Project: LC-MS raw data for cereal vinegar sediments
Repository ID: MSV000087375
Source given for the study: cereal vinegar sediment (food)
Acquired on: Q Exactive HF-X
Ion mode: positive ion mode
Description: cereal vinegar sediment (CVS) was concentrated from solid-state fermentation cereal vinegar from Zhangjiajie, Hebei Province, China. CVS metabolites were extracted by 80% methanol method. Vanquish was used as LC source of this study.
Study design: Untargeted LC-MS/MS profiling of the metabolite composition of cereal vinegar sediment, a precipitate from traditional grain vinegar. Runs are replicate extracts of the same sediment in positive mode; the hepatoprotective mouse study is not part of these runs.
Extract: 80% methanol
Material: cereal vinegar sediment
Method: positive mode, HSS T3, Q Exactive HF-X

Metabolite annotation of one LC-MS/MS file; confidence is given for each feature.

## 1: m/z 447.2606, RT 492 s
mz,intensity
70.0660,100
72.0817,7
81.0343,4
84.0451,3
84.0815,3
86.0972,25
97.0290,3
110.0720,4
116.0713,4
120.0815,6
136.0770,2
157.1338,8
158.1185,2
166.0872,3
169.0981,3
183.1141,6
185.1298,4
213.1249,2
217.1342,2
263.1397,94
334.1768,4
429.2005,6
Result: C23H35N4O5+; most likely C23H34N4O5 as [M+H]+. No structure assigned.
Annotated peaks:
- 70.0660 = C4H8N+
- 72.0817 = C4H10N+
- 86.0972 = C5H12N+
- 110.0720 = C5H8N3+
- 120.0815 = C8H10N+
- 157.1338 = C8H17N2O+
- 183.1141 = C9H15N2O2+
- 263.1397 = C14H19N2O3+ loss of C9H16N2O2
- 334.1768 = C17H24N3O4+ loss of C6H11NO

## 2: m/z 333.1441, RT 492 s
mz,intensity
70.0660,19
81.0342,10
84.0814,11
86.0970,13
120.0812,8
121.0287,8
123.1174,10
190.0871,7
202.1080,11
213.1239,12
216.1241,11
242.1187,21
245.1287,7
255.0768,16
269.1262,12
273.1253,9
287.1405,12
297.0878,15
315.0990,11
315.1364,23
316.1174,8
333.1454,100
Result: Ion formula probably C17H21N2O5+.
Annotated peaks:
- 70.0660 = C4H8N+
- 81.0342 = C5H5O+
- 84.0814 = C5H10N+
- 86.0970 = C5H12N+
- 120.0812 = C8H10N+
- 121.0287 = C7H5O2+
- 123.1174 = C9H15+
- 190.0871 = C11H12NO2+ loss of C6H9NO3
- 202.1080 = C9H16NO4+ loss of C8H5NO
- 213.1239 = C10H17N2O3+ loss of C7H4O2
- 242.1187 = C15H16NO2+ loss of C2H5NO3
- 245.1287 = C14H17N2O2+ loss of C3H4O3
- 255.0768 = C14H11N2O3+ loss of C3H10O2
- 269.1262 = C13H19NO5+•
- 273.1253 = C15H17N2O3+ loss of C2H4O2
- 287.1405 = C16H19N2O3+ loss of CH2O2
- 315.1364 = C17H19N2O4+ loss of H2O
- 333.1454 = precursor

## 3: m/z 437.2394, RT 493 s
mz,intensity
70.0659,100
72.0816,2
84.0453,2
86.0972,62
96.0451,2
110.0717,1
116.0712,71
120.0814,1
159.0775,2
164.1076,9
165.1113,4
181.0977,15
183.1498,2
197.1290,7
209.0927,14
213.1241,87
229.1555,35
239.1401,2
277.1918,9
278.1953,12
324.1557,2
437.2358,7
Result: C21H33N4O6+; most likely C21H32N4O6 as [M+H]+. No structure assigned.
Annotated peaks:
- 70.0659 = C4H8N+
- 86.0972 = C5H12N+
- 116.0712 = C5H10NO2+
- 164.1076 = C10H14NO+
- 181.0977 = C9H13N2O2+
- 197.1290 = C10H17N2O2+
- 209.0927 = C10H13N2O3+
- 213.1241 = C10H17N2O3+
- 229.1555 = C11H21N2O3+
- 277.1918 = C16H25N2O2+ loss of C5H8N2O4

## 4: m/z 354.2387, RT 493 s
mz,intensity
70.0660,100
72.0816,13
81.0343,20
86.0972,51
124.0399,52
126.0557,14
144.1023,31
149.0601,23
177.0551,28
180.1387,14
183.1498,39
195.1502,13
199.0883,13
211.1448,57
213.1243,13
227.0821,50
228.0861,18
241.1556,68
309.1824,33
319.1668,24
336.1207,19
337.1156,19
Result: C18H32N3O4+; most likely C18H31N3O4 as [M+H]+. No structure assigned.
Annotated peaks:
- 70.0660 = C4H8N+
- 72.0816 = C4H10N+
- 81.0343 = C5H5O+
- 86.0972 = C5H12N+
- 124.0399 = C6H6NO2+
- 126.0557 = C6H8NO2+
- 144.1023 = C7H14NO2+
- 149.0601 = C9H9O2+
- 177.0551 = C10H9O3+ loss of C8H23N3O
- 180.1387 = C11H18NO+ loss of C7H14N2O3
- 183.1498 = C10H19N2O+ loss of C8H13NO3
- 195.1502 = C11H19N2O+ loss of C7H13NO3
- 211.1448 = C11H19N2O2+ loss of C7H13NO2
- 213.1243 = C10H17N2O3+ loss of C8H15NO
- 241.1556 = C12H21N2O3+ loss of C6H11NO
- 309.1824 = C16H25N2O4+ loss of C2H7N

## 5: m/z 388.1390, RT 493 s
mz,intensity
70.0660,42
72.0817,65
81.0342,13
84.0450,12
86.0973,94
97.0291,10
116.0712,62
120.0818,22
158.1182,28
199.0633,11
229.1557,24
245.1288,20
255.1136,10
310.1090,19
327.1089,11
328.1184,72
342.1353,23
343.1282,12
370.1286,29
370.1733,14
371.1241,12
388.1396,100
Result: Ion C20H22NO7+; neutral C20H21NO7, RDBE 11; structure open.
Annotated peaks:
- 70.0660 = C4H8N+
- 72.0817 = C4H10N+
- 81.0342 = C5H5O+
- 84.0450 = C4H6NO+
- 86.0973 = C5H12N+
- 97.0291 = C5H5O2+
- 116.0712 = C5H10NO2+
- 120.0818 = C8H10N+
- 158.1182 = C8H16NO2+
- 199.0633 = C12H9NO2+•
- 310.1090 = C18H16NO4+ loss of C2H6O3
- 328.1184 = C18H18NO5+ loss of C2H4O2
- 342.1353 = C19H20NO5+ loss of CH2O2
- 388.1396 = precursor

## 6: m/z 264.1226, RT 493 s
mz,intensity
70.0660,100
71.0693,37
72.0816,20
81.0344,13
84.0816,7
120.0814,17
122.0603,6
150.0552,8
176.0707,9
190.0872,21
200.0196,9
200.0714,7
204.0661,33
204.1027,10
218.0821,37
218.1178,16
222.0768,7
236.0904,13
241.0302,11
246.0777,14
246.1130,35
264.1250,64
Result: The ion is C14H18NO4+.
Annotated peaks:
- 70.0660 = C4H8N+ loss of C10H10O4
- 72.0816 = C4H10N+ loss of C10H8O4
- 81.0344 = C5H5O+ loss of C9H13NO3
- 84.0816 = C5H10N+ loss of C9H8O4
- 120.0814 = C8H10N+ loss of C6H8O4
- 122.0603 = C7H8NO+ loss of C7H10O3
- 150.0552 = C8H8NO2+ loss of C6H10O2
- 176.0707 = C10H10NO2+ loss of C4H8O2
- 190.0872 = C11H12NO2+ loss of C3H6O2
- 200.0714 = C12H10NO2+ loss of C2H8O2
- 204.0661 = C11H10NO3+ loss of C3H8O
- 204.1027 = C12H14NO2+ loss of C2H4O2
- 218.0821 = C12H12NO3+ loss of C2H6O
- 218.1178 = C13H16NO2+ loss of CH2O2
- 222.0768 = C11H12NO4+ loss of C3H6
- 246.1130 = C14H16NO3+ loss of H2O
- 264.1250 = precursor

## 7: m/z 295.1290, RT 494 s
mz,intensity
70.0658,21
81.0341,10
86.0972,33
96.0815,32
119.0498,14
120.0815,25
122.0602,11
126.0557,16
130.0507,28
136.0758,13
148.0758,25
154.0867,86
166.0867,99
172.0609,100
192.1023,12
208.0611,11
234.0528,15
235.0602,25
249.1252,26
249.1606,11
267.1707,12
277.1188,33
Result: C14H19N2O5+; most likely C14H18N2O5 as [M+H]+. No structure assigned.
Annotated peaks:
- 70.0658 = C4H8N+
- 81.0341 = C5H5O+
- 86.0972 = C5H12N+
- 96.0815 = C6H10N+ loss of C8H9NO5
- 119.0498 = C8H7O+ loss of C6H12N2O4
- 120.0815 = C8H10N+ loss of C6H9NO5
- 122.0602 = C7H8NO+ loss of C7H11NO4
- 126.0557 = C6H8NO2+ loss of C8H11NO3
- 130.0507 = C5H8NO3+ loss of C9H11NO2
- 136.0758 = C8H10NO+ loss of C6H9NO4
- 148.0758 = C9H10NO+ loss of C5H9NO4
- 154.0867 = C8H12NO2+ loss of C6H7NO3
- 166.0867 = C9H12NO2+ loss of C5H7NO3
- 172.0609 = C7H10NO4+ loss of C7H9NO
- 192.1023 = C11H14NO2+ loss of C3H5NO3
- 208.0611 = C10H10NO4+ loss of C4H9NO
- 234.0528 = C12H10O5+•
- 235.0602 = C12H11O5+ loss of C2H8N2
- 249.1252 = C13H17N2O3+ loss of CH2O2
- 277.1188 = C14H17N2O4+ loss of H2O

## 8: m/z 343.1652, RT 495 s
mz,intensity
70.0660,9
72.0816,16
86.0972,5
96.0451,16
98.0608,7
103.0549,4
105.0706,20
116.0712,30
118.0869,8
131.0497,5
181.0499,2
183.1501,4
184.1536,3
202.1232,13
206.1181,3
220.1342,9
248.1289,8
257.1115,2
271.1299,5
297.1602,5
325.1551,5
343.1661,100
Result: The ion is C19H23N2O4+.
Annotated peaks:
- 70.0660 = C4H8N+
- 72.0816 = C4H10N+
- 86.0972 = C5H12N+
- 96.0451 = C5H6NO+
- 98.0608 = C5H8NO+
- 103.0549 = C8H7+
- 105.0706 = C8H9+
- 116.0712 = C5H10NO2+
- 118.0869 = C5H12NO2+
- 131.0497 = C9H7O+
- 181.0499 = C9H9O4+ loss of C10H14N2
- 202.1232 = C13H16NO+ loss of C6H7NO3
- 206.1181 = C12H16NO2+ loss of C7H7NO2
- 220.1342 = C13H18NO2+ loss of C6H5NO2
- 248.1289 = C14H18NO3+ loss of C5H5NO
- 297.1602 = C18H21N2O2+ loss of CH2O2
- 325.1551 = C19H21N2O3+ loss of H2O
- 343.1661 = precursor

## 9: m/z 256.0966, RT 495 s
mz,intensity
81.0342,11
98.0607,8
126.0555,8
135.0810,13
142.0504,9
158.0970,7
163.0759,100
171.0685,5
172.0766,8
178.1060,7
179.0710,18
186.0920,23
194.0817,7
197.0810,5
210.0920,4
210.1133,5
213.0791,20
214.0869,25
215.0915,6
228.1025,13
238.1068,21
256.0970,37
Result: The ion is C15H14NO3+.
Annotated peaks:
- 81.0342 = C5H5O+ loss of C10H9NO2
- 98.0607 = C5H8NO+ loss of C10H6O2
- 126.0555 = C6H8NO2+ loss of C9H6O
- 135.0810 = C9H11O+ loss of C6H3NO2
- 142.0504 = C6H8NO3+ loss of C9H6
- 158.0970 = C11H12N+ loss of C4H2O3
- 163.0759 = C10H11O2+ loss of C5H3NO
- 172.0766 = C11H10NO+ loss of C4H4O2
- 179.0710 = C10H11O3+ loss of C5H3N
- 186.0920 = C12H12NO+ loss of C3H2O2
- 210.0920 = C14H12NO+ loss of CH2O2
- 213.0791 = C13H11NO2+•
- 214.0869 = C13H12NO2+ loss of C2H2O
- 228.1025 = C14H14NO2+ loss of CO
- 256.0970 = precursor

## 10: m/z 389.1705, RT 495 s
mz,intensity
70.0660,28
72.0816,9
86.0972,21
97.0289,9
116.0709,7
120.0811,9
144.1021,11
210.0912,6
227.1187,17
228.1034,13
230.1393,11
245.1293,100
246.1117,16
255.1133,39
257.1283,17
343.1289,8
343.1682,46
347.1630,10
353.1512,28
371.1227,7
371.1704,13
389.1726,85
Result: C20H25N2O6+ fits the precursor and fragments; [M+H]+ of C20H24N2O6. Structure not assigned.
Annotated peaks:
- 70.0660 = C4H8N+
- 72.0816 = C4H10N+
- 86.0972 = C5H12N+
- 97.0289 = C5H5O2+
- 116.0709 = C5H10NO2+
- 120.0811 = C8H10N+
- 144.1021 = C7H14NO2+
- 227.1187 = C14H15N2O+ loss of C6H10O5
- 228.1034 = C14H14NO2+ loss of C6H11NO4
- 230.1393 = C11H20NO4+ loss of C9H5NO2
- 245.1293 = C14H17N2O2+ loss of C6H8O4
- 255.1133 = C15H15N2O2+ loss of C5H10O4
- 343.1682 = C19H23N2O4+ loss of CH2O2
- 347.1630 = C18H23N2O5+ loss of C2H2O
- 353.1512 = C20H21N2O4+ loss of 2 H2O
- 389.1726 = precursor

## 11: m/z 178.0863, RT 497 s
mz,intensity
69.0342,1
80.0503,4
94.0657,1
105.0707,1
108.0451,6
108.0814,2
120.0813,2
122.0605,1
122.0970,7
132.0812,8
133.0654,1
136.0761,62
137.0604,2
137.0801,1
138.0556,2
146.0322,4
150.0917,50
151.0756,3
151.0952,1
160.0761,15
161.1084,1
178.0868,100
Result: The ion is C10H12NO2+.
Annotated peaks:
- 80.0503 = C5H6N+ loss of C5H6O2
- 108.0451 = C6H6NO+ loss of C4H6O
- 122.0970 = C8H12N+ loss of C2O2
- 132.0812 = C9H10N+ loss of CH2O2
- 136.0761 = C8H10NO+ loss of C2H2O
- 150.0917 = C9H12NO+ loss of CO
- 151.0756 = C9H11O2+ loss of HCN
- 160.0761 = C10H10NO+ loss of H2O
- 178.0868 = precursor

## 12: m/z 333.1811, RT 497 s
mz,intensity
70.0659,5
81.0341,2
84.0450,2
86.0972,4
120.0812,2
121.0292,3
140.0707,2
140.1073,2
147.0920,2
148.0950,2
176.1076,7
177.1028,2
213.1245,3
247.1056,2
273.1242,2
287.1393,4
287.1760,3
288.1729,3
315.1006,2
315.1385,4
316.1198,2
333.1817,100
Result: Ion formula probably C18H25N2O4+.
Annotated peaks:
- 70.0659 = C4H8N+
- 81.0341 = C5H5O+
- 84.0450 = C4H6NO+
- 86.0972 = C5H12N+
- 120.0812 = C8H10N+
- 121.0292 = C7H5O2+
- 140.0707 = C7H10NO2+ loss of C11H15NO2
- 140.1073 = C8H14NO+ loss of C10H11NO3
- 147.0920 = C9H11N2+ loss of C9H14O4
- 176.1076 = C11H14NO+ loss of C7H11NO3
- 177.1028 = C10H13N2O+ loss of C8H12O3
- 213.1245 = C10H17N2O3+ loss of C8H8O
- 273.1242 = C15H17N2O3+ loss of C3H8O
- 287.1393 = C16H19N2O3+ loss of C2H6O
- 287.1760 = C17H23N2O2+ loss of CH2O2
- 333.1817 = precursor
Candidates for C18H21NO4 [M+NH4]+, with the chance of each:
- Cephalotaxine, COC1=CC23CCCN2CCc2cc4c(cc2C3C1O)OCO4, p=0.07
- Homolycorine, COc1cc2c(cc1OC)C1C(CC=C3CCN(C)C31)OC2=O, p=0.05
- something else, p=0.88

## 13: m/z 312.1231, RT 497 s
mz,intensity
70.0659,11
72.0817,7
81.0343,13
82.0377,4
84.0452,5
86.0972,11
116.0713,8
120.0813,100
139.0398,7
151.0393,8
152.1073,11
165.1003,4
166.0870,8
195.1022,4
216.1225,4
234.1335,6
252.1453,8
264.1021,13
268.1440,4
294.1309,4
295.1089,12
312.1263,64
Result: Ion formula probably C18H18NO4+.
Annotated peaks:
- 70.0659 = C4H8N+
- 72.0817 = C4H10N+
- 81.0343 = C5H5O+
- 84.0452 = C4H6NO+
- 116.0713 = C5H10NO2+ loss of C13H8O2
- 120.0813 = C8H10N+ loss of C10H8O4
- 139.0398 = C7H7O3+ loss of C11H11NO
- 151.0393 = C8H7O3+ loss of C10H11NO
- 166.0870 = C9H12NO2+ loss of C9H6O2
- 312.1263 = precursor

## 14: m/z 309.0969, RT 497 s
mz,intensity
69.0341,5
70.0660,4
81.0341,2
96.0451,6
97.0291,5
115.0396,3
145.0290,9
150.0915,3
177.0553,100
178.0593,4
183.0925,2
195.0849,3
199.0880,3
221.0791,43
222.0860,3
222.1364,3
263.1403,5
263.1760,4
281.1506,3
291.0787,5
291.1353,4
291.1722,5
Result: The ion is C15H17O7+.
Annotated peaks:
- 69.0341 = C4H5O+
- 97.0291 = C5H5O2+
- 145.0290 = C9H5O2+ loss of C6H12O5
- 177.0553 = C10H9O3+ loss of C5H8O4

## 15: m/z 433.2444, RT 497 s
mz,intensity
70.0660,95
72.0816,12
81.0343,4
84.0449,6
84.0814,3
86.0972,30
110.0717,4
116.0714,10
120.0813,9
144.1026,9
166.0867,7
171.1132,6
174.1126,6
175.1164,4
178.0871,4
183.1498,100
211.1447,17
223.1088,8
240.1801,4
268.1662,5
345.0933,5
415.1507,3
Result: C22H33N4O5+; most likely C22H32N4O5 as [M+H]+. No structure assigned. Class: Polypeptides.
Annotated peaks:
- 70.0660 = C4H8N+
- 72.0816 = C4H10N+
- 84.0449 = C4H6NO+
- 86.0972 = C5H12N+
- 116.0714 = C5H10NO2+
- 120.0813 = C8H10N+
- 144.1026 = C7H14NO2+
- 166.0867 = C9H12NO2+
- 171.1132 = C8H15N2O2+
- 174.1126 = C8H16NO3+
- 178.0871 = C10H12NO2+
- 183.1498 = C10H19N2O+
- 211.1447 = C11H19N2O2+
- 223.1088 = C11H15N2O3+
- 268.1662 = C13H22N3O3+ loss of C9H11NO2

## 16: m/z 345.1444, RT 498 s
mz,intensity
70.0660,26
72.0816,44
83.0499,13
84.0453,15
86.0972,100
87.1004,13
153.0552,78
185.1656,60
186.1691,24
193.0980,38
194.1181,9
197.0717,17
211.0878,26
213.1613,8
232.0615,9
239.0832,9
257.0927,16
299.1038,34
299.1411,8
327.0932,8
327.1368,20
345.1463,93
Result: The ion is C18H21N2O5+.
Annotated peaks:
- 70.0660 = C4H8N+
- 72.0816 = C4H10N+
- 83.0499 = C5H7O+
- 84.0453 = C4H6NO+
- 86.0972 = C5H12N+
- 153.0552 = C8H9O3+ loss of C10H12N2O2
- 193.0980 = C10H13N2O2+ loss of C8H8O3
- 194.1181 = C11H16NO2+ loss of C7H5NO3
- 197.0717 = C12H9N2O+ loss of C6H12O4
- 211.0878 = C13H11N2O+ loss of C5H10O4
- 232.0615 = C12H10NO4+ loss of C6H11NO
- 239.0832 = C14H11N2O2+ loss of C4H10O3
- 257.0927 = C14H13N2O3+ loss of C4H8O2
- 299.1038 = C16H15N2O4+ loss of C2H6O
- 299.1411 = C17H19N2O3+ loss of CH2O2
- 345.1463 = precursor

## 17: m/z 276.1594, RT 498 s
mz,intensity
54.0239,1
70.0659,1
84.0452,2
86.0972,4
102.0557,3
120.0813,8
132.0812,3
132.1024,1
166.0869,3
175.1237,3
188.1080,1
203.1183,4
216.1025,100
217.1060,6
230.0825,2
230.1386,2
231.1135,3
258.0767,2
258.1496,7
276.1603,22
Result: C16H22NO3+; most likely C16H21NO3 as [M+H]+. No structure assigned.
Annotated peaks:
- 120.0813 = C8H10N+ loss of C8H12O3
- 216.1025 = C13H14NO2+ loss of C3H8O
- 258.1496 = C16H20NO2+ loss of H2O
- 276.1603 = precursor

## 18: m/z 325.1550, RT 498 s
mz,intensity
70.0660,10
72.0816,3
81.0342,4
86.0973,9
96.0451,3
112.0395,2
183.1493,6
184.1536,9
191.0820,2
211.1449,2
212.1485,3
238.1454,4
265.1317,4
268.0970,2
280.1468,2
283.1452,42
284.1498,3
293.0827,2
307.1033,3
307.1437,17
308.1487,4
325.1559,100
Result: The ion is C19H21N2O3+.
Annotated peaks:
- 70.0660 = C4H8N+
- 72.0816 = C4H10N+
- 81.0342 = C5H5O+
- 86.0973 = C5H12N+
- 96.0451 = C5H6NO+
- 112.0395 = C5H6NO2+
- 191.0820 = C10H11N2O2+ loss of C9H10O
- 268.0970 = C16H14NO3+ loss of C3H7N
- 283.1452 = C17H19N2O2+ loss of C2H2O
- 325.1559 = precursor

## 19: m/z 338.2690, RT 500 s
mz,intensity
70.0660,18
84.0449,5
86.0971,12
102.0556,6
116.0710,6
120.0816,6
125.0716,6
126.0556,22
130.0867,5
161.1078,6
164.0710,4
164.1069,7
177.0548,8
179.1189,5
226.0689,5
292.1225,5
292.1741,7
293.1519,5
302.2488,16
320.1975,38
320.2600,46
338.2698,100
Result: The ion is C20H36NO3+.
Annotated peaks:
- 70.0660 = C4H8N+
- 84.0449 = C4H6NO+
- 86.0971 = C5H12N+
- 102.0556 = C4H8NO2+
- 116.0710 = C5H10NO2+
- 120.0816 = C8H10N+
- 126.0556 = C6H8NO2+
- 130.0867 = C6H12NO2+
- 164.0710 = C9H10NO2+ loss of C11H26O
- 164.1069 = C10H14NO+ loss of C10H22O2
- 302.2488 = C20H32NO+ loss of 2 H2O
- 320.2600 = C20H34NO2+ loss of H2O
- 338.2698 = precursor

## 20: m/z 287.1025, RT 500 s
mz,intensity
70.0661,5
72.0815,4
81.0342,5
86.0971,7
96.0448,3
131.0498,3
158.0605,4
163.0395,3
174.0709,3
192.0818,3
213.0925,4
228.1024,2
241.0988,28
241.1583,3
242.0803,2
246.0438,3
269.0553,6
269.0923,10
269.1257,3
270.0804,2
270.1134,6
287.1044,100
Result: The ion is C15H15N2O4+.
Annotated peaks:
- 70.0661 = C4H8N+
- 81.0342 = C5H5O+
- 96.0448 = C5H6NO+ loss of C10H9NO3
- 131.0498 = C9H7O+ loss of C6H8N2O3
- 158.0605 = C10H8NO+ loss of C5H7NO3
- 163.0395 = C9H7O3+ loss of C6H8N2O
- 192.0818 = C14H10N+ loss of CH5NO4
- 213.0925 = C14H13O2+ loss of CH2N2O2
- 228.1024 = C14H14NO2+ loss of CHNO2
- 241.0988 = C14H13N2O2+ loss of CH2O2
- 269.0923 = C15H13N2O3+ loss of H2O
- 287.1044 = precursor

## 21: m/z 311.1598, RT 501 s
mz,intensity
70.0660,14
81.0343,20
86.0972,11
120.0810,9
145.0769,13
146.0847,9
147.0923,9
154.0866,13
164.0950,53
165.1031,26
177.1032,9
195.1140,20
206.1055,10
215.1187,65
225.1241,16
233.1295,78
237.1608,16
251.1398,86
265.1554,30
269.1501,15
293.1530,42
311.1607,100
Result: C15H23N2O5+; most likely C15H22N2O5 as [M+H]+. No structure assigned.
Annotated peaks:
- 70.0660 = C4H8N+
- 81.0343 = C5H5O+
- 86.0972 = C5H12N+
- 120.0810 = C8H10N+ loss of C7H13NO5
- 145.0769 = C9H9N2+ loss of C6H14O5
- 146.0847 = C9H10N2+•
- 147.0923 = C9H11N2+ loss of C6H12O5
- 154.0866 = C8H12NO2+ loss of C7H11NO3
- 164.0950 = C9H12N2O+•
- 165.1031 = C9H13N2O+ loss of C6H10O4
- 177.1032 = C10H13N2O+ loss of C5H10O4
- 195.1140 = C10H15N2O2+ loss of C5H8O3
- 206.1055 = C11H14N2O2+•
- 215.1187 = C13H15N2O+ loss of C2H8O4
- 225.1241 = C11H17N2O3+ loss of C4H6O2
- 233.1295 = C13H17N2O2+ loss of C2H6O3
- 237.1608 = C13H21N2O2+ loss of C2H2O3
- 251.1398 = C13H19N2O3+ loss of C2H4O2
- 265.1554 = C14H21N2O3+ loss of CH2O2
- 269.1501 = C13H21N2O4+ loss of C2H2O
- 311.1607 = precursor

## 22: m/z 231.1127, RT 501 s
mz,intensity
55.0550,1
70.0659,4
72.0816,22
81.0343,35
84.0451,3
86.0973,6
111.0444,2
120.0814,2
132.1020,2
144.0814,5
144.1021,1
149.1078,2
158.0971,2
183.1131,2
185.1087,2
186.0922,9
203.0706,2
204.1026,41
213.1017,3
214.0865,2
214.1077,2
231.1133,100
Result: The ion is C13H15N2O2+.
Annotated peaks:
- 70.0659 = C4H8N+ loss of C9H7NO2
- 72.0816 = C4H10N+ loss of C9H5NO2
- 81.0343 = C5H5O+ loss of C8H10N2O
- 84.0451 = C4H6NO+ loss of C9H9NO
- 120.0814 = C8H10N+ loss of C5H5NO2
- 144.0814 = C10H10N+ loss of C3H5NO2
- 149.1078 = C9H13N2+ loss of C4H2O2
- 158.0971 = C11H12N+ loss of C2H3NO2
- 185.1087 = C12H13N2+ loss of CH2O2
- 186.0922 = C12H12NO+ loss of CH3NO
- 204.1026 = C12H14NO2+ loss of HCN
- 214.0865 = C13H12NO2+ loss of NH3
- 231.1133 = precursor

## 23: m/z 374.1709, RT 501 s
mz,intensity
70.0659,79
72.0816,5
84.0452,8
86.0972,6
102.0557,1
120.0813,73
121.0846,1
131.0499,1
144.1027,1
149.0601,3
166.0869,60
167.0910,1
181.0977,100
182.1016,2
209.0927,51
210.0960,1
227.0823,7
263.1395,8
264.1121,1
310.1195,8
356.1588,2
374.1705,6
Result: C19H24N3O5+; most likely C19H23N3O5 as [M+H]+. No structure assigned.
Annotated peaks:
- 70.0659 = C4H8N+
- 72.0816 = C4H10N+
- 84.0452 = C4H6NO+
- 86.0972 = C5H12N+
- 120.0813 = C8H10N+
- 166.0869 = C9H12NO2+
- 181.0977 = C9H13N2O2+ loss of C10H11NO3
- 209.0927 = C10H13N2O3+ loss of C9H11NO2
- 227.0823 = C13H11N2O2+ loss of C6H13NO3
- 263.1395 = C14H19N2O3+ loss of C5H5NO2
- 310.1195 = C17H16N3O3+ loss of C2H8O2
- 374.1705 = precursor
Candidates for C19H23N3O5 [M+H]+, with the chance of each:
- O=C1CCC(C(=O)N2CCCC2C(=O)NC(Cc2ccccc2)C(=O)O)N1 (in silico), p=0.12
- O=C1CCC(C(=O)NC(Cc2ccccc2)C(=O)N2CCCC2C(=O)O)N1, p=0.05
- something else, p=0.83

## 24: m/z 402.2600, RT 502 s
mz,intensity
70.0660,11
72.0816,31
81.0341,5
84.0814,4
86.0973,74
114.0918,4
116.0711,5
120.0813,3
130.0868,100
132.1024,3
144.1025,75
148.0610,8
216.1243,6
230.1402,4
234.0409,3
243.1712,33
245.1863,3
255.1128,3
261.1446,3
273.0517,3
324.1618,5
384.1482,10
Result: C19H36N3O6+; most likely C19H35N3O6 as [M+H]+. No structure assigned.
Annotated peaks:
- 70.0660 = C4H8N+
- 72.0816 = C4H10N+
- 81.0341 = C5H5O+
- 86.0973 = C5H12N+
- 116.0711 = C5H10NO2+
- 130.0868 = C6H12NO2+
- 144.1025 = C7H14NO2+
- 148.0610 = C5H10NO4+
- 216.1243 = C10H18NO4+ loss of C9H18N2O2
- 243.1712 = C12H23N2O3+ loss of C7H13NO3

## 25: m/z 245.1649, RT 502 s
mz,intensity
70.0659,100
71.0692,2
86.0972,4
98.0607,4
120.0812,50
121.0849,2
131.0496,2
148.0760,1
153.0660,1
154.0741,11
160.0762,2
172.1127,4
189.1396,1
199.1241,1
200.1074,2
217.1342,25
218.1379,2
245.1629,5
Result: The ion is C15H21N2O+.
Annotated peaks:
- 70.0659 = C4H8N+ loss of C11H13NO
- 120.0812 = C8H10N+ loss of C7H11NO
- 172.1127 = C12H14N+ loss of C3H7NO
- 217.1342 = C13H17N2O+ loss of C2H4
